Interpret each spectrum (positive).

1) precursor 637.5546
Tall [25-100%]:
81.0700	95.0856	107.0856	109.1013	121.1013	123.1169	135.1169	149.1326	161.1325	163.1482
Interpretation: Level 4: C43H72O3 | [M+H]+. RT = 8.0 min.
Assigned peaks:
163.1482 = C12H19+
161.1325 = C12H17+
149.1326 = C11H17+
109.1013 = C8H13+
107.0856 = C8H11+
95.0856 = C7H11+
81.0700 = C6H9+

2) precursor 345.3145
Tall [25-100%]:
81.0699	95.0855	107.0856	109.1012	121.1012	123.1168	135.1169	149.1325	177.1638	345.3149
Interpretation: The ion is C24H41O+. RT = 8.1 min.
Assigned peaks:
345.3149 = C24H41O+ precursor
177.1638 = C13H21+
149.1325 = C11H17+
109.1012 = C8H13+
107.0856 = C8H11+
95.0855 = C7H11+
81.0699 = C6H9+

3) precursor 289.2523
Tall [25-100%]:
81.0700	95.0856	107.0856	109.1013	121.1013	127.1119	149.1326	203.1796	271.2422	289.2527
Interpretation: The ion is C20H33O+. RT = 7.9 min.
Assigned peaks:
289.2527 = C20H33O+ precursor
271.2422 = C20H31+
203.1796 = C15H23+
149.1326 = C11H17+
127.1119 = C8H15O+
109.1013 = C8H13+
107.0856 = C8H11+
95.0856 = C7H11+
81.0700 = C6H9+

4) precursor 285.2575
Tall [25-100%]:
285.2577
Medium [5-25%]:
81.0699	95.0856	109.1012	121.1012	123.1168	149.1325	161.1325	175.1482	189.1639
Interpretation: The ion is C21H33+. RT = 8.0 min.
Assigned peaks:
285.2577 = C21H33+ precursor
189.1639 = C14H21+
175.1482 = C13H19+
161.1325 = C12H17+
149.1325 = C11H17+
109.1012 = C8H13+
95.0856 = C7H11+
81.0699 = C6H9+
Structure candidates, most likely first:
pregnanediol, CC(O)C1CCC2C3CCC4CC(O)CCC4(C)C3CCC12C as [M+H-2H2O]+, p=0.23
5alpha-pregnene-3beta-ol, C=CC1CCC2C3CCC4CC(O)CCC4(C)C3CCC12C as [M+H-H2O]+, p=0.04
not listed, p=0.73

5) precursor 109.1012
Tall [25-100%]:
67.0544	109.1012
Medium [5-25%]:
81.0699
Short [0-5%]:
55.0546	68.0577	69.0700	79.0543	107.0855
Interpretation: The ion is C8H13+. Possibly formed in the source. May be an in-source fragment of scan 2. RT = 8.1 min.
Assigned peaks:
109.1012 = C8H13+ precursor
81.0699 = C6H9+
67.0544 = C5H7+
55.0546 = C4H7+

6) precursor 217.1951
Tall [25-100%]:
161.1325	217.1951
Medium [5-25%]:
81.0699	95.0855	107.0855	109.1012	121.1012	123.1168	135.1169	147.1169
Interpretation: The ion is C16H25+. RT = 8.0 min.
Assigned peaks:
217.1951 = C16H25+ precursor
161.1325 = C12H17+
109.1012 = C8H13+
107.0855 = C8H11+
95.0855 = C7H11+
81.0699 = C6H9+

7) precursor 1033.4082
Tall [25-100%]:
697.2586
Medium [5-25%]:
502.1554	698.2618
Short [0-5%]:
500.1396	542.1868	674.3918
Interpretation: No annotation. RT = 7.8 min

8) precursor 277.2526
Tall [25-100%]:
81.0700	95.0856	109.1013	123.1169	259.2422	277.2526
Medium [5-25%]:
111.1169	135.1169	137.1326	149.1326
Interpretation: The ion is C19H33O+. RT = 7.9 min.
Assigned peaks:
277.2526 = C19H33O+ precursor
259.2422 = C19H31+
149.1326 = C11H17+
137.1326 = C10H17+
111.1169 = C8H15+
109.1013 = C8H13+
95.0856 = C7H11+
81.0700 = C6H9+

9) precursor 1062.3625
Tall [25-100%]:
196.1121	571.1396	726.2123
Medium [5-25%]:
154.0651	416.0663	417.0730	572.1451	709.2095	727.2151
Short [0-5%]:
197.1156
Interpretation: No annotation. RT = 7.8 min

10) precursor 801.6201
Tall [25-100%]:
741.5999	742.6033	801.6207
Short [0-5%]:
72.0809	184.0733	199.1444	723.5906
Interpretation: Unknown. RT = 7.7 min

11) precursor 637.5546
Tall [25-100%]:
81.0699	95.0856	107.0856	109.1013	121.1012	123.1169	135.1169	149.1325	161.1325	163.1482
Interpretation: Formula only (level 4): C43H72O3, [M+H]+. RT = 7.8 min.
Assigned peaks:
163.1482 = C12H19+
161.1325 = C12H17+
149.1325 = C11H17+
109.1013 = C8H13+
107.0856 = C8H11+
95.0856 = C7H11+
81.0699 = C6H9+

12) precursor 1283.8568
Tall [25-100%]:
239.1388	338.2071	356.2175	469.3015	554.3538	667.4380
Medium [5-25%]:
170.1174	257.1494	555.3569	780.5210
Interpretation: Not annotated. RT = 8.0 min

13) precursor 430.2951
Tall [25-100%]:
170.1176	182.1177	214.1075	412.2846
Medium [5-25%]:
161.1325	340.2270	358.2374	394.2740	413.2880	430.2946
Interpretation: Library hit: CCC(C)c1c(O)c(C(=O)C2C3C(C)CC(C)CC3C=CC2C2(C)OC2C)c(O)n1C; C26H39NO4; [M+H]+. Regioisomers cannot be ruled out by MS2. RT = 7.9 min.
Assigned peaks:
430.2946 = C26H40NO4+ precursor
412.2846 = C26H38NO3+
394.2740 = C26H36NO2+
358.2374 = C22H32NO3+ from *C1C=CC2CC(C)CC(C)C2C1C(=O)c1c(O)c(C(C)CC)n(C)c1O
340.2270 = C22H30NO2+
214.1075 = C10H16NO4+
182.1177 = C10H16NO2+
170.1176 = C9H16NO2+ from *c1c(O)c(C(C)CC)n(C)c1O
161.1325 = C12H17+

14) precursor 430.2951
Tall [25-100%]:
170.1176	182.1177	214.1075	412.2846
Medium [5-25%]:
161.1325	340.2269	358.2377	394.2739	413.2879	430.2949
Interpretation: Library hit: CCC(C)c1c(O)c(C(=O)C2C3C(C)CC(C)CC3C=CC2C2(C)OC2C)c(O)n1C; C26H39NO4; [M+H]+. RT = 7.7 min.
Assigned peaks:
430.2949 = C26H40NO4+ precursor
412.2846 = C26H38NO3+
394.2739 = C26H36NO2+
358.2377 = C22H32NO3+ from *C1C=CC2CC(C)CC(C)C2C1C(=O)c1c(O)c(C(C)CC)n(C)c1O
340.2269 = C22H30NO2+
214.1075 = C10H16NO4+
182.1177 = C10H16NO2+
170.1176 = C9H16NO2+ from *c1c(O)c(C(C)CC)n(C)c1O
161.1325 = C12H17+

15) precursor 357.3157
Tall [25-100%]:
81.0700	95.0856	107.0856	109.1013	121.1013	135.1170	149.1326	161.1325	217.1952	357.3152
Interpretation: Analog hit: 24(S)-hydroxycholesterol | CC(C)C(O)CCC(C)C1CCC2C3CC=C4CC(O)CCC4(C)C3CCC12C | [M+H-H2O]+ | delta -28.0313 | -C2H4. That gives C25H41O+. RT = 7.9 min.
Assigned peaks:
357.3152 = C25H41O+ precursor
217.1952 = C16H25+
161.1325 = C12H17+
149.1326 = C11H17+
109.1013 = C8H13+
107.0856 = C8H11+
95.0856 = C7H11+
81.0700 = C6H9+

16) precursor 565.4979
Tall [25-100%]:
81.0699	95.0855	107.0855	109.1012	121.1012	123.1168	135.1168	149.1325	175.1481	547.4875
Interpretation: Precursor ion composition C39H65O2+; no structure assigned. RT = 8.1 min.
Assigned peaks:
547.4875 = C39H63O+
175.1481 = C13H19+
149.1325 = C11H17+
109.1012 = C8H13+
107.0855 = C8H11+
95.0855 = C7H11+
81.0699 = C6H9+

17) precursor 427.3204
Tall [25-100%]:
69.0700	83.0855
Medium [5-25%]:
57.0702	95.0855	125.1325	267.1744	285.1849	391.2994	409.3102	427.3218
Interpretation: C28H43O3+; most likely C28H42O3 as [M+H]+. No structure assigned. RT = 7.7 min.
Assigned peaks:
427.3218 = C28H43O3+ precursor
409.3102 = C28H41O2+
391.2994 = C28H39O+
285.1849 = C19H25O2+
267.1744 = C19H23O+
125.1325 = C9H17+
95.0855 = C7H11+
83.0855 = C6H11+
69.0700 = C5H9+
57.0702 = C4H9+
Structure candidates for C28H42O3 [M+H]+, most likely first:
5,8-Epidioxyergosta-6,9(11),22-trien-3-ol, CC(C)C(C)C=CC(C)C1CCC2C34C=CC5(CC(O)CCC5(C)C3=CCC12C)OO4, p=0.07
CC(C)C(C)C=CC(C)C1CCC2C3C(=O)C4OC45CC(O)CCC5(C)C3=CCC12C, p=0.06
not listed, p=0.87

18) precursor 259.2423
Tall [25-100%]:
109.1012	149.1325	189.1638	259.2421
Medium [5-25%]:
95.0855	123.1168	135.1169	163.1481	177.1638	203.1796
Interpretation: The ion is C19H31+. RT = 8.1 min.
Assigned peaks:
259.2421 = C19H31+ precursor
203.1796 = C15H23+
189.1638 = C14H21+
177.1638 = C13H21+
163.1481 = C12H19+
149.1325 = C11H17+
109.1012 = C8H13+
95.0855 = C7H11+

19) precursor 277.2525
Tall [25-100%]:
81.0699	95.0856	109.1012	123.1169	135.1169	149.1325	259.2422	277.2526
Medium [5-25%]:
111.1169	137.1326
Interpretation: The ion is C19H33O+. RT = 8.1 min.
Assigned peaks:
277.2526 = C19H33O+ precursor
259.2422 = C19H31+
149.1325 = C11H17+
137.1326 = C10H17+
111.1169 = C8H15+
109.1012 = C8H13+
95.0856 = C7H11+
81.0699 = C6H9+

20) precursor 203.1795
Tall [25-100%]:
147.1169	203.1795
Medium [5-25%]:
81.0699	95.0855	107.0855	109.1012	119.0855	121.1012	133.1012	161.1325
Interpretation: The ion is C15H23+. RT = 8.1 min.
Assigned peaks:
203.1795 = C15H23+ precursor
161.1325 = C12H17+
119.0855 = C9H11+
109.1012 = C8H13+
107.0855 = C8H11+
95.0855 = C7H11+
81.0699 = C6H9+

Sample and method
Species: Alternaria
Mass spectrometer: Q Exactive
Study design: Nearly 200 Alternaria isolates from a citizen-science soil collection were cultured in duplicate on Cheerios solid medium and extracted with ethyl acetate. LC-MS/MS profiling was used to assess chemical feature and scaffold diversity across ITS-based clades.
Time: 3 weeks
Extract: ethyl acetate
Material: fungal culture extract
Method: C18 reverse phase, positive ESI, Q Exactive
Dataset: Chemical and Genetic Fungal Diversity
Keywords: LCMS, ALTERNARIA
MassIVE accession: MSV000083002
